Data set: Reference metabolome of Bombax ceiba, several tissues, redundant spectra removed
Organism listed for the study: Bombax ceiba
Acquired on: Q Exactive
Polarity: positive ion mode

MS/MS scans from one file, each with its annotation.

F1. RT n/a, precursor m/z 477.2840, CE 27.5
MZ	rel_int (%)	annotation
67.0549	40	C5H7+
81.0704	46	C6H9+
91.0546	55	C7H7+
93.0704	38	C7H9+
105.0701	44	C8H9+
117.0699	38	C9H9+
129.0700	42	C10H9+
131.0855	48	C10H11+
143.0856	43	C11H11+
155.0853	38	C12H11+
367.2263	44	C24H31O3+
441.2632	79	C27H37O5+
459.2731	67
477.2841	100	precursor
Interpretation: The ion is C27H41O7+. (p = 0.96)

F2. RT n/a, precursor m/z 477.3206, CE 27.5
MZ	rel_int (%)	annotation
55.0550	41	C4H7+
67.0550	87	C5H7+
79.0548	68	C6H7+
81.0704	100	C6H9+
91.0546	95	C7H7+
93.0703	74	C7H9+
95.0859	61	C7H11+
105.0701	88	C8H9+
117.0701	43	C9H9+
119.0857	58	C9H11+
131.0855	68	C10H11+
145.1010	39	C11H13+
371.2578	42	C24H35O3+
403.2845	42	C25H39O4+
Interpretation: The ion is C28H45O6+. (p = 1.00)

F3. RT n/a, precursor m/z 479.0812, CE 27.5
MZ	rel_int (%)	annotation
73.0290	3	C3H5O2+
85.0289	8	C4H5O2+
113.0234	4	C5H5O3+
137.0232	3	C7H5O3+
153.0181	4	C7H5O4+
165.0185	2	C8H5O4+
229.0489	5	C13H9O4+
257.0434	2
303.0495	100	C15H11O7+
304.0515	3
Interpretation: Putatively Quercetin-3-O-glucuronide (C21H18O13, [M+H]+): c12cc(O)cc(O)c1c(=O)c(OC1OC(C(=O)O)C(O)C(O)C1O)c(-c1ccc(O)c(O)c1)o2 Regioisomers cannot be ruled out by MS2.

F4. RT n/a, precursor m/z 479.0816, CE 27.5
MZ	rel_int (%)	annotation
135.0440	2
169.0130	4
303.0494	100	C15H11O7+
304.0529	2
317.0654	4	C16H13O7+
479.0816	11	precursor
Interpretation: The ion is C21H19O13+. (p = 1.00)

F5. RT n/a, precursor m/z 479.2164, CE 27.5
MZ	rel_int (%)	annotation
56.0503	62	C3H6N+
61.0115	46	C2H5S+
74.0607	100	C3H8NO+
86.0969	36	C5H12N+
104.0531	79	C4H10NS+
126.0550	23	C6H8NO2+
132.1017	23	C6H14NO2+
144.0655	22	C6H10NO3+
174.0582	20	C7H12NO2S+
201.0688	21	C8H13N2O2S+
215.1388	41	C10H19N2O3+
233.1494	74	C10H21N2O4+
247.0748	49
348.1222	26	C13H22N3O6S+
Interpretation: Likely formula C19H34N4O8S ([M+H]+, ion C19H35N4O8S+). (p = 0.99).
Possible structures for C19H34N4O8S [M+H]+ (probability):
CSCCC(N)C(=O)NC(CC(=O)O)C(=O)NC(C(=O)NC(CC(C)C)C(=O)O)C(C)O (in silico) (0.13)
CCC(C)C(NC(=O)C(NC(=O)C(CC(=O)O)NC(=O)C(N)CCSC)C(C)O)C(=O)O (in silico) (0.04)
none of these (0.83)

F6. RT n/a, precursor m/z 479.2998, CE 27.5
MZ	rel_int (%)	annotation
55.0550	39	C4H7+
57.0342	46	C3H5O+
67.0549	92	C5H7+
69.0342	63	C4H5O+
79.0547	66	C6H7+
81.0340	44	C5H5O+
81.0704	100	C6H9+
91.0546	71	C7H7+
93.0703	88	C7H9+
95.0859	64	C7H11+
105.0701	69	C8H9+
119.0855	50	C9H11+
131.0854	47	C10H11+
479.2995	63	precursor
Interpretation: The ion is C27H43O7+. (p = 0.93)

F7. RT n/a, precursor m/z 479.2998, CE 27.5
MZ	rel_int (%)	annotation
55.0550	36	C4H7+
67.0550	82	C5H7+
79.0548	71	C6H7+
81.0704	100	C6H9+
91.0547	62	C7H7+
93.0703	67	C7H9+
95.0859	50	C7H11+
105.0701	52	C8H9+
117.0700	36	C9H9+
131.0855	52	C10H11+
369.2417	36
443.2798	79	C27H39O5+
461.2888	54
479.3004	83	precursor
Interpretation: The ion is C27H43O7+. (p = 0.93)

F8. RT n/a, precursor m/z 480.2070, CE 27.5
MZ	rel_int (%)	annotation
53.0394	11	C4H5+
69.0342	27	C4H5O+
69.0706	26	C5H9+
81.0340	39	C5H5O+
85.0289	12	C4H5O2+
87.0082	18	C3H3O3+
97.0288	23	C5H5O2+
99.0444	11	C5H7O2+
105.0185	14	C3H5O4+
109.0286	53	C6H5O2+
127.0390	100	C6H7O3+
213.0391	20	C9H9O6+
231.0498	22	C9H11O7+
317.0497	17
Interpretation: Likely formula C20H30O12 ([M+NH4]+, ion C20H34NO12+). (p = 0.99)

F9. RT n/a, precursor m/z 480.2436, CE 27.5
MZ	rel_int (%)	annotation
67.0549	5	C5H7+
69.9734	6
79.0549	8	C6H7+
81.0704	9	C6H9+
93.0703	14	C7H9+
95.0859	16	C7H11+
107.0857	14	C8H11+
121.1010	5	C9H13+
135.1168	23	C10H15+
145.1010	15	C11H13+
163.1115	33	C11H15O+
181.1218	7	C11H17O2+
227.1275	44	C12H19O4+
283.1537	100	C15H23O5+
Interpretation: Likely formula C21H34O11 ([M+NH4]+, ion C21H38NO11+). (p = 0.98)

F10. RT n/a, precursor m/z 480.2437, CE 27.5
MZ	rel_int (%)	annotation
67.0549	7	C5H7+
79.0548	9	C6H7+
81.0704	10	C6H9+
93.0703	15	C7H9+
95.0859	18	C7H11+
107.0858	11	C8H11+
121.1012	6	C9H13+
135.1167	28	C10H15+
145.1010	17	C11H13+
163.1116	43	C11H15O+
181.1221	8	C11H17O2+
227.1275	60	C12H19O4+
283.1537	100	C15H23O5+
304.0533	7
Interpretation: Likely formula C21H34O11 ([M+NH4]+, ion C21H38NO11+). (p = 0.98)

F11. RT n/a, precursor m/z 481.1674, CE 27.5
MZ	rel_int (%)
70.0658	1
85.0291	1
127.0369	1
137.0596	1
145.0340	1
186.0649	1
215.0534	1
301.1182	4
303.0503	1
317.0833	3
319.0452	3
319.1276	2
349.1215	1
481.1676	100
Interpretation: No annotation.

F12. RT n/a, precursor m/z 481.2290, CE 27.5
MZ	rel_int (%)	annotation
60.0452	7	C2H6NO+
86.0969	24	C5H12N+
87.0558	5	C3H7N2O+
103.0546	4	C8H7+
120.0809	100	C8H10N+
128.1070	3
173.1284	26	C8H17N2O2+
201.1232	11	C9H17N2O3+
281.1128	24	C13H17N2O5+
Interpretation: Likely formula C22H32N4O8 ([M+H]+, ion C22H33N4O8+). (p = 0.99).
Possible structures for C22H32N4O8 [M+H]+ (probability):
CC(C)CC(NC(=O)C(N)CO)C(=O)NC(Cc1ccccc1)C(=O)NC(CC(=O)O)C(=O)O (in silico) (0.15)
CCC(C)C(NC(=O)C(N)CO)C(=O)NC(Cc1ccccc1)C(=O)NC(CC(=O)O)C(=O)O (in silico) (0.06)
none of these (0.79)

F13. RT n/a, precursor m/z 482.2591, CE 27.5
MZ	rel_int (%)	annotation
67.0550	12	C5H7+
79.0549	16	C6H7+
81.0340	29	C5H5O+
81.0704	18	C6H9+
83.0861	11	C6H11+
85.0290	11	C4H5O2+
91.0547	15	C7H7+
93.0704	11	C7H9+
95.0495	13	C6H7O+
119.0859	11	C9H11+
193.1221	32	C12H17O2+
211.1325	24	C12H19O3+
267.1582	15
285.1692	100	C15H25O5+
Interpretation: Likely formula C21H36O11 ([M+NH4]+, ion C21H40NO11+). (p = 0.96)

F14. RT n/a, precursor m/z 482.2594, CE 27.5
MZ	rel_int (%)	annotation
69.0342	17	C4H5O+
71.0498	14	C4H7O+
81.0341	13	C5H5O+
81.0704	21	C6H9+
85.0290	19	C4H5O2+
87.0445	13	C4H7O2+
93.0703	14	C7H9+
97.0288	19	C5H5O2+
115.0391	24	C5H7O3+
133.0495	26	C5H9O4+
135.1167	17	C10H15+
153.1272	100	C10H17O+
193.1222	15	C12H17O2+
285.1692	33	C15H25O5+
Interpretation: Likely formula C21H36O11 ([M+NH4]+, ion C21H40NO11+). (p = 0.92)

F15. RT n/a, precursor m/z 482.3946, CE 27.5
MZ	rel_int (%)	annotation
58.0659	4
71.0862	11	C5H11+
72.0814	6	C4H10N+
84.0813	4
91.0546	3
93.0702	2
99.0807	20	C6H11O+
105.0700	3
112.1123	3
119.0855	3
156.1381	100	C9H18NO+
464.3840	97	C27H50N3O3+
465.3867	5
482.3940	11	precursor
Interpretation: Tentative composition C27H52N3O4+. (p = 0.77)

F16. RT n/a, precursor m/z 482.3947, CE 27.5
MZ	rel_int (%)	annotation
58.0659	3
70.0659	4
71.0862	12	C5H11+
72.0815	7	C4H10N+
84.0814	4	C5H10N+
91.0548	6	C7H7+
99.0808	23	C6H11O+
105.0701	4	C8H9+
112.1121	4
119.0857	4
156.1382	100	C9H18NO+
446.3738	38	C27H48N3O2+
464.3843	56	C27H50N3O3+
482.3945	11	precursor
Interpretation: Tentative composition C27H52N3O4+. (p = 0.77)

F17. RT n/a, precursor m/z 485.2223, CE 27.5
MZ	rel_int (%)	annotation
57.0343	17	C3H5O+
71.0498	59	C4H7O+
71.0862	16	C5H11+
75.0447	7	C3H7O2+
81.0704	8	C6H9+
83.0497	14	C5H7O+
85.0289	90	C4H5O2+
99.0807	19	C6H11O+
117.0911	100	C6H13O2+
129.0545	30	C6H9O3+
141.0908	22	C8H13O2+
147.0651	13	C6H11O4+
159.1013	8	C8H15O3+
177.1119	51	C8H17O4+
Interpretation: The ion is C20H37O13+. (p = 0.99)

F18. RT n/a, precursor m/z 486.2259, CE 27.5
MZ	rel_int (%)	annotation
58.9957	17	C2H3S+
67.0549	36	C5H7+
76.0221	68	C2H6NS+
81.0704	28	C6H9+
84.0449	24	C4H6NO+
95.0859	49	C7H11+
109.1013	33	C8H13+
116.0166	25	C4H6NOS+
151.1479	20	C11H19+
162.0218	45	C5H8NO3S+
179.0482	100	C5H11N2O3S+
179.1428	30	C12H19O+
233.0587	19
308.0904	15	C15H16O7+•
Interpretation: Likely formula C22H35N3O7S ([M+H]+, ion C22H36N3O7S+). (p = 0.90).
Possible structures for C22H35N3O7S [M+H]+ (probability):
CCCCCCCC=CC=CC(=O)NC(CCC(=O)NC(CS)C(=O)NCC(=O)O)C(=O)O (in silico) (0.11)
CCCCCC=CC=CC(CC=O)SCC(NC(=O)CCC(N)C(=O)O)C(=O)NCC(=O)O (in silico) (0.03)
none of these (0.86)

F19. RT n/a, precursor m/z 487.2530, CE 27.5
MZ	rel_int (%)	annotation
67.0549	37	C5H7+
69.0705	18	C5H9+
79.0549	41	C6H7+
81.0703	25	C6H9+
91.0546	48	C7H7+
93.0703	28	C7H9+
95.0857	17	C7H11+
105.0702	46	C8H9+
107.0857	17	C8H11+
119.0855	31	C9H11+
131.0856	23	C10H11+
145.1011	16	C11H13+
233.1530	24	C15H21O2+
307.1900	100	C18H27O4+
Interpretation: The ion is C24H39O10+. (p = 0.94)

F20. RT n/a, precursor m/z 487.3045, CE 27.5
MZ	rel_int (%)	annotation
67.0549	66	C5H7+
79.0548	100	C6H7+
81.0704	67	C6H9+
91.0546	80	C7H7+
93.0703	73	C7H9+
95.0495	32	C6H7O+
95.0859	35	C7H11+
105.0701	58	C8H9+
107.0858	28	C8H11+
119.0856	33	C9H11+
147.1166	43	C11H15+
171.1165	34	C13H15+
207.1377	40	C13H19O2+
487.3010	39	precursor
Interpretation: The ion is C29H43O6+. (p = 0.95)

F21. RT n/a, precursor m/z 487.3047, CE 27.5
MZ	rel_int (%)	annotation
67.0550	64	C5H7+
79.0548	100	C6H7+
81.0705	55	C6H9+
91.0547	79	C7H7+
93.0703	76	C7H9+
95.0496	32	C6H7O+
95.0859	33	C7H11+
105.0702	58	C8H9+
119.0857	32	C9H11+
129.0698	25	C10H9+
147.1166	39	C11H15+
171.1167	35	C13H15+
207.1378	43	C13H19O2+
487.3040	43	precursor
Interpretation: The ion is C29H43O6+. (p = 0.95)

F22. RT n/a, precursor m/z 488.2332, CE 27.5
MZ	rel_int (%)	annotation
57.0343	10	C3H5O+
71.0498	78	C4H7O+
75.0447	5	C3H7O2+
83.0497	14	C5H7O+
85.0289	100	C4H5O2+
86.0970	4
97.0288	4
99.0810	4	C6H11O+
111.0444	7	C6H7O2+
117.0911	33	C6H13O2+
129.0546	43	C6H9O3+
147.0650	18	C6H11O4+
163.0965	10	C7H15O4+
255.1221	11	C13H19O5+
Interpretation: Likely formula C19H34O13 ([M+NH4]+, ion C19H38NO13+). (p = 0.96)

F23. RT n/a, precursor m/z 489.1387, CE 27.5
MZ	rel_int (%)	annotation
153.0181	6
311.0541	14
321.0752	21
339.0857	100	C19H15O6+
365.1015	20	C21H17O6+
369.0964	30	C20H17O7+
379.1172	11	C22H19O6+
393.0964	38	C22H17O7+
405.0953	14
417.0970	12	C24H17O7+
423.1064	12
435.1067	19	C24H19O8+
453.1167	27
471.1270	6
Interpretation: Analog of Swertiajaponin (COc1cc2oc(-c3ccc(O)c(O)c3)cc(=O)c2c(O)c1C1OC(CO)C(O)C(O)C1O); mass difference +26.0157, +C2H2. 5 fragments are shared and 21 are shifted. Likely C24H24O11, observed as [M+H]+. Treat the relationship as a lead only.

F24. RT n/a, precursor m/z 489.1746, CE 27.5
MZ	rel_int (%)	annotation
107.0491	33	C7H7O+
121.0284	100	C7H5O2+
195.0283	56	C9H7O5+
207.0285	51	C10H7O5+
225.0386	35
243.0285	34	C13H7O5+
245.0805	33	C14H13O4+
275.0907	68
299.0910	38	C17H15O5+
339.1220	66
351.1238	31	C21H19O5+
369.1333	40	C21H21O6+
393.1333	64	C23H21O6+
405.1326	47	C24H21O6+
Interpretation: Likely formula C25H28O10 ([M+H]+, ion C25H29O10+). (p = 0.95)

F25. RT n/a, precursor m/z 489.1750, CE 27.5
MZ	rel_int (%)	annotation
121.0285	100	C7H5O2+
195.0284	49	C9H7O5+
203.0334	33	C11H7O4+
207.0286	49	C10H7O5+
245.0803	37	C14H13O4+
275.0909	63	C15H15O5+
299.0907	36
339.1219	48
351.1220	34
369.1329	40	C21H21O6+
393.1338	73	C23H21O6+
405.1327	48	C24H21O6+
429.1180	34	C22H21O9+
435.1426	32
Interpretation: Likely formula C25H28O10 ([M+H]+, ion C25H29O10+). (p = 0.96)

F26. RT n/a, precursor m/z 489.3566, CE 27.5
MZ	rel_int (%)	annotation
55.0550	18	C4H7+
67.0549	80	C5H7+
79.0548	33	C6H7+
81.0704	40	C6H9+
91.0546	27	C7H7+
93.0703	33	C7H9+
95.0859	25	C7H11+
105.0701	22	C8H9+
107.0858	21	C8H11+
109.1014	43	C8H13+
119.0856	25	C9H11+
121.1012	16	C9H13+
133.1012	17	C10H13+
489.3573	100	precursor
Interpretation: The ion is C30H49O5+. (p = 1.00)

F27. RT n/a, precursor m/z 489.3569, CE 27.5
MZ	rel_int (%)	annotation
55.0550	20	C4H7+
67.0549	88	C5H7+
79.0548	34	C6H7+
81.0704	43	C6H9+
91.0546	24	C7H7+
93.0703	40	C7H9+
95.0859	30	C7H11+
105.0701	26	C8H9+
107.0858	22	C8H11+
109.1014	51	C8H13+
119.0855	31	C9H11+
121.1011	18	C9H13+
133.1010	19	C10H13+
489.3571	100	precursor
Interpretation: The ion is C30H49O5+. (p = 1.00)

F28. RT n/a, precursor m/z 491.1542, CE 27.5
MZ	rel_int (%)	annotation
285.0390	28	C15H9O6+
286.0469	22	C15H10O6+•
287.0543	19
311.0543	22
315.0494	54	C16H11O7+
339.0496	18
341.1013	100	C19H17O6+
371.1120	58	C20H19O7+
395.1120	61	C22H19O7+
407.1116	19
425.1220	15
437.1233	30	C24H21O8+
455.1329	42	C24H23O9+
473.1440	19	C24H25O10+
Interpretation: Likely formula C24H26O11 ([M+H]+, ion C24H27O11+). (p = 0.99)

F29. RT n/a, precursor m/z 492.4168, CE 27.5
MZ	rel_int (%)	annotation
56.0502	2
60.0815	15	C3H10N+
71.0736	14
86.0969	67	C5H12N+
98.9845	11	H4O4P+
104.1072	2
124.9998	64	C2H6O4P+
184.0732	21	C5H15NO4P+
492.4170	100	precursor
Interpretation: The ion is C27H59NO4P+. (p = 0.98)

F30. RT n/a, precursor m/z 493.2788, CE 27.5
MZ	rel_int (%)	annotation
67.0549	69	C5H7+
69.0342	43	C4H5O+
79.0548	76	C6H7+
81.0340	60	C5H5O+
81.0704	98	C6H9+
91.0546	84	C7H7+
93.0703	74	C7H9+
95.0858	47	C7H11+
105.0701	75	C8H9+
107.0857	42	C8H11+
119.0856	58	C9H11+
131.0854	47	C10H11+
133.1010	45	C10H13+
493.2784	100	precursor
Interpretation: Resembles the [M+H]+ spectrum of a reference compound (CC1OC(=O)C(C)C1CC(O)C(C)(O)C1CCC2(O)C3=C(CCC12C)C1(C)CC(O)C(O)CC1C(=O)C3, m/z 521.3109); the precursor differs by -C2H4. (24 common, 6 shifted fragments) Ion C27H41O8+, neutral C27H40O8. Treat the relationship as a lead only.

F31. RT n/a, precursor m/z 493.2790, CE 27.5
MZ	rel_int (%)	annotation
67.0550	10	C5H7+
69.0342	19	C4H5O+
79.0547	16	C6H7+
81.0341	13	C5H5O+
81.0705	13	C6H9+
85.0289	41	C4H5O2+
97.0288	16	C5H5O2+
97.0652	80	C6H9O+
105.0702	10	C8H9+
109.0650	61	C7H9O+
127.0390	11	C6H7O3+
313.2159	21	C21H29O2+
331.2263	100	C21H31O3+
493.2778	22	precursor
Interpretation: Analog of testosterone glucoside (CC12CCC(=O)C=C1CCC1C2CCC2(C)C(OC3OC(CO)C(O)C(O)C3O)CCC12); mass difference +42.0106, +C2H2O. (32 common, 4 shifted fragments) That gives C27H40O8 ([M+H]+).

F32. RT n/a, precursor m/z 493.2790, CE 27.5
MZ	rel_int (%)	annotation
67.0550	60	C5H7+
79.0548	77	C6H7+
81.0341	50	C5H5O+
81.0704	81	C6H9+
91.0547	83	C7H7+
93.0703	68	C7H9+
95.0859	57	C7H11+
105.0702	67	C8H9+
107.0857	45	C8H11+
117.0700	44	C9H9+
119.0856	52	C9H11+
131.0855	51	C10H11+
145.1010	45	C11H13+
493.2786	100	precursor
Interpretation: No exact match. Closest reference: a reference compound, CC1OC(=O)C(C)C1CC(O)C(C)(O)C1CCC2(O)C3=C(CCC12C)C1(C)CC(O)C(O)CC1C(=O)C3 ([M+H]+ 521.3109), shifted by -28.0313 (-C2H4). (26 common, 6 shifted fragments) That gives C27H40O8 ([M+H]+). The formula is firmer than the structure.

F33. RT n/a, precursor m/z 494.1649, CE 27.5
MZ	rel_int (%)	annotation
67.0549	4	C5H7+
69.0341	3
79.0550	3
81.0341	4	C5H5O+
81.0703	4
85.0288	8	C4H5O2+
87.0081	4
91.0546	100	C7H7+
97.0287	6	C5H5O2+
105.0185	3
105.0338	3
109.0286	4
127.0389	7	C6H7O3+
179.0699	3
Interpretation: Likely formula C23H24O11 ([M+NH4]+, ion C23H28NO11+). (p = 0.93)
